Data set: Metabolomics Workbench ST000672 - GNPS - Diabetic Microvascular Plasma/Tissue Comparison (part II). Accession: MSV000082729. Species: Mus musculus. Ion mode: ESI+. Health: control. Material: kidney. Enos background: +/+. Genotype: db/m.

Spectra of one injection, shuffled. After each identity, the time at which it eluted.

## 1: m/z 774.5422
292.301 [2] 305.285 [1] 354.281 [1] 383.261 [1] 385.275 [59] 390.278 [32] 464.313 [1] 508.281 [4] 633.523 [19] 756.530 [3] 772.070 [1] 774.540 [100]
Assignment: Likely formula C45H76NO7P ([M+H]+, ion C45H77NO7P+). Likely class: Glycerophospholipids. Retention time: 6.72 min.
Peak assignments: m/z 774.540 C45H77NO7P+ (precursor); m/z 756.530 C45H75NO6P+; m/z 508.281 C27H43NO6P+; m/z 385.275 C25H37O3+

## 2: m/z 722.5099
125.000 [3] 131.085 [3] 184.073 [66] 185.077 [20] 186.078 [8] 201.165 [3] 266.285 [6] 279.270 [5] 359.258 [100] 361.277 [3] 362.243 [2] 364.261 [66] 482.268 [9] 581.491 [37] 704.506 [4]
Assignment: The ion is C41H73NO7P+. Likely class: Glycerophospholipids. Retention time: 6.22 min.
Peak assignments: m/z 482.268 C25H41NO6P+; m/z 364.261 C18H39NO4P+; m/z 359.258 C23H35O3+; m/z 279.270 C19H35O+; m/z 266.285 C18H36N+

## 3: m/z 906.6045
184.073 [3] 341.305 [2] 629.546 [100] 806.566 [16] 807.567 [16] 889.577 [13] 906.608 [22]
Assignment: phosphatidylinositol; PI 38:3; C47H85O13P; [M+NH4]+. Retention time: 6.08 min.
Peak assignments: m/z 906.608 C47H89NO13P+ (precursor); m/z 889.577 C47H86O13P+

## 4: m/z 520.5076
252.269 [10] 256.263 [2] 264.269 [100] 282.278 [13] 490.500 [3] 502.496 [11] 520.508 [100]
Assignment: [M+H-H2O]+ of Cer 18:1;O2/16:0, C34H67NO3 (rule-based lipid annotation). Retention time: 6.77 min.
Peak assignments: m/z 520.508 C34H66NO2+ (precursor); m/z 502.496 C34H64NO+; m/z 282.278 C18H36NO+; m/z 264.269 C18H34N+; m/z 252.269 C17H34N+

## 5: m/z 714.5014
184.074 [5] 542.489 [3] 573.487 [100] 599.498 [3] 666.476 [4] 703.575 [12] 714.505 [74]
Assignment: Level 3: PE 34:3 | C39H72NO8P | [M+H]+. Retention time: 5.80 min.
Peak assignments: m/z 714.505 C39H73NO8P+ (precursor); m/z 573.487 C37H65O4+

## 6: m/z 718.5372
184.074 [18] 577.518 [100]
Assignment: The ion is C39H77NO8P+. Likely class: Glycerophospholipids. Retention time: 6.69 min.
Peak assignments: m/z 577.518 C37H69O4+

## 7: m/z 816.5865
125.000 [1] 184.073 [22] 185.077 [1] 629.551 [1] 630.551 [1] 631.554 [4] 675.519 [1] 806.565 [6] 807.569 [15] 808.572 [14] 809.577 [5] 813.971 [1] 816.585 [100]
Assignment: [M+H]+ of PC O-40:8, C48H82NO7P (rule-based lipid annotation). Retention time: 6.11 min.

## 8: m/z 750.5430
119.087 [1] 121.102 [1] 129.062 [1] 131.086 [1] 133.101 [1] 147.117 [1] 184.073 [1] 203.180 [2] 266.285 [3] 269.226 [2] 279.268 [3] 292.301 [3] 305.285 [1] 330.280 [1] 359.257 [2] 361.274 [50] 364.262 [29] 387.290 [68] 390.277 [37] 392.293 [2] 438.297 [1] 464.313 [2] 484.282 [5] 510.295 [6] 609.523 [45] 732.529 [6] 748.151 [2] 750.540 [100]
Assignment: Likely formula C43H76NO7P ([M+H]+, ion C43H77NO7P+). Likely class: Glycerophospholipids. Retention time: 6.78 min.
Peak assignments: m/z 750.540 C43H77NO7P+ (precursor); m/z 732.529 C43H75NO6P+; m/z 510.295 C27H45NO6P+; m/z 484.282 C25H43NO6P+; m/z 390.277 C20H41NO4P+; m/z 387.290 C25H39O3+; m/z 364.262 C18H39NO4P+; m/z 361.274 C23H37O3+

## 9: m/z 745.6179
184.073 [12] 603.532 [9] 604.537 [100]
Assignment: Likely formula C42H85N2O6P ([M+H]+, ion C42H86N2O6P+). Likely class: Sphingolipids. Retention time: 6.89 min.

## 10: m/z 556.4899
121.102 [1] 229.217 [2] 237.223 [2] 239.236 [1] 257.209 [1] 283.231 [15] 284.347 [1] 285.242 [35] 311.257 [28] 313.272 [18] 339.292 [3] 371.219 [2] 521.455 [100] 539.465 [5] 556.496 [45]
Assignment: diacylglycerol; DG 30:1; C33H62O5; [M+NH4]+. Retention time: 6.85 min.
Peak assignments: m/z 556.496 C33H66NO5+ (precursor); m/z 539.465 C33H63O5+; m/z 521.455 C33H61O4+; m/z 313.272 C19H37O3+; m/z 311.257 C19H35O3+; m/z 285.242 C17H33O3+; m/z 283.231 C20H29N+•

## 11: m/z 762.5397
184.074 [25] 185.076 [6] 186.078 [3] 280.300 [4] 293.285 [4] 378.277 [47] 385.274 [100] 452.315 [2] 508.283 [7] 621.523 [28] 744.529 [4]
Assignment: The ion is C44H77NO7P+. Likely class: Glycerophospholipids. Retention time: 6.90 min.
Peak assignments: m/z 744.529 C44H75NO6P+; m/z 508.283 C27H43NO6P+; m/z 385.274 C25H37O3+; m/z 378.277 C19H41NO4P+

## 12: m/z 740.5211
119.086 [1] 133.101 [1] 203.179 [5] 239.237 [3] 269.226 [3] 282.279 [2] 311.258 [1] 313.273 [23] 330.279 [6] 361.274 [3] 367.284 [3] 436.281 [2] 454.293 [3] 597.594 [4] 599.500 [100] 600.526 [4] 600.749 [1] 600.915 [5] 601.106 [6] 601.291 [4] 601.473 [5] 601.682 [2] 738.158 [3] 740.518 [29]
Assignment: Lipid: PE 36:4 (C41H74NO8P, [M+H]+). Only the total of carbons and double bonds is known. Retention time: 6.35 min.
Peak assignments: m/z 740.518 C41H75NO8P+ (precursor); m/z 601.473 C38H66O3P+; m/z 330.279 C22H36NO+; m/z 313.273 C19H37O3+; m/z 203.179 C15H23+

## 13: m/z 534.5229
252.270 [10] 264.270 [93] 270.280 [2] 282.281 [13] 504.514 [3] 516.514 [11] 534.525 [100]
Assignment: The ion is C35H68NO2+. Retention time: 7.07 min.
Peak assignments: m/z 534.525 C35H68NO2+ (precursor); m/z 516.514 C35H66NO+; m/z 282.281 C18H36NO+; m/z 264.270 C18H34N+; m/z 252.270 C17H34N+

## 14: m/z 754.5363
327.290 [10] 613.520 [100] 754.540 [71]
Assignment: The ion is C42H77NO8P+. Retention time: 6.73 min.
Peak assignments: m/z 754.540 C42H77NO8P+ (precursor); m/z 613.520 C40H69O4+; m/z 327.290 C20H39O3+

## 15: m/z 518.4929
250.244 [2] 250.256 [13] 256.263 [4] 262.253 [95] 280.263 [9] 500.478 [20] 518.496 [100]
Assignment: Likely formula C34H65NO3 ([M+H-H2O]+, ion C34H64NO2+). Retention time: 6.22 min.
Peak assignments: m/z 518.496 C34H64NO2+ (precursor); m/z 280.263 C18H34NO+; m/z 262.253 C18H32N+; m/z 256.263 C16H34NO+

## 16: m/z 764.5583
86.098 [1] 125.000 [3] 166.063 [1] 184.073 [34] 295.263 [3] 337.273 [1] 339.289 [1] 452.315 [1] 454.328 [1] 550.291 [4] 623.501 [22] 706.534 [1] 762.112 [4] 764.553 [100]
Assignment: Level 3: PC O-36:6 | C44H78NO7P | [M+H]+. Sum composition; the individual chains are not resolved. Retention time: 5.93 min.
Peak assignments: m/z 764.553 C44H79NO7P+ (precursor); m/z 295.263 C19H35O2+; m/z 125.000 C2H6O4P+

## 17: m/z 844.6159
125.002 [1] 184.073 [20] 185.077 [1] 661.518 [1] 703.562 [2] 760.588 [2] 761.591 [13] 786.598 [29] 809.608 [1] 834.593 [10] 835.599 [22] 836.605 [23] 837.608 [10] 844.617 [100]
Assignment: [M+H]+ of PC O-42:8, C50H86NO7P (rule-based lipid annotation). Retention time: 6.80 min.
Peak assignments: m/z 844.617 C50H87NO7P+ (precursor); m/z 761.591 C49H80NO3P+•

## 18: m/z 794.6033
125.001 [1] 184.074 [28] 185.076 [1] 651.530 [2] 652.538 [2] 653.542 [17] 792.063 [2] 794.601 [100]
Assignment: Level 3: PC O-38:5 | C46H84NO7P | [M+H]+. Retention time: 6.74 min.
Peak assignments: m/z 794.601 C46H85NO7P+ (precursor); m/z 125.001 C2H6O4P+

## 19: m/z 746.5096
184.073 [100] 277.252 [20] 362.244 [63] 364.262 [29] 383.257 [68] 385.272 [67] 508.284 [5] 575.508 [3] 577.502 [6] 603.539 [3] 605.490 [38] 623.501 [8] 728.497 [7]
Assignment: Best ion formula, uncertain: C43H73NO7P+. Another ion of the same compound would help confirm this. Retention time: 6.26 min.
Peak assignments: m/z 623.501 C41H67O4+; m/z 508.284 C27H43NO6P+; m/z 362.244 C18H37NO4P+; m/z 277.252 C19H33O+
